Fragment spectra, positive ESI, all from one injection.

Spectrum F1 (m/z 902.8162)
603.4910	100
885.6348	29
629.5151	15
577.7440	9
601.5931	8	C41H77O2+
575.4921	7
834.1403	4
867.6812	3
605.6700	3
834.9578	2
839.9628	2
-> The ion is C57H108NO6+. (p = 0.95). It comes off at 1856 s.

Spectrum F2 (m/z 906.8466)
633.5824	100	C41H77O4+
577.4740	73
624.6687	63	C41H86NO2+
578.5263	30
607.4326	27
311.3489	26
623.4642	25
888.8698	19
605.6766	14
889.4982	13
837.7759	12
538.5930	12	C36H76NO+
871.3636	10
622.9091	8
576.5455	7
650.7273	7
839.6364	6
808.9091	6
354.7273	6
574.3636	5
-> The ion is C57H112NO6+. (p = 0.98). It comes off at 1843 s.

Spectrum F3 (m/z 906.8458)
633.6501	100	C43H85O2+
623.5267	56	C38H71O6+
624.4474	53
607.5622	53	C39H75O4+
577.4578	40
650.4136	30
889.8325	22
605.5460	19	C39H73O4+
808.5818	18
626.5870	16
312.3197	14
277.3071	12
625.7761	11
745.2728	6
838.4546	6
566.2728	5
603.8182	5
599.7273	5
-> Likely formula C57H108O6 ([M+NH4]+, ion C57H112NO6+). (p = 0.92). It comes off at 1838 s.

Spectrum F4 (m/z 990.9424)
691.6582	100	C45H87O4+
661.6346	97
717.6763	68	C47H89O4+
633.6749	51
577.5194	51	C37H69O4+
605.6304	44
689.7859	33	C49H101+
973.8698	26
969.4756	24
690.9028	18
660.7252	11
607.5896	8
414.9465	7
633.1315	6
734.7273	4
663.8182	4
575.5455	3
-> The ion is C63H124NO6+. (p = 1.00). It comes off at 1756 s.

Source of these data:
Sample origin: Mus musculus
Mass spectrometer: LTQ-FT Thermo Scientific
Sample metadata: material: hepatocyte lipid droplets; treatment: fed high-fat diet; genotype: wild type; method: phospholipid positive mode LC-MS, FT-ICR
Data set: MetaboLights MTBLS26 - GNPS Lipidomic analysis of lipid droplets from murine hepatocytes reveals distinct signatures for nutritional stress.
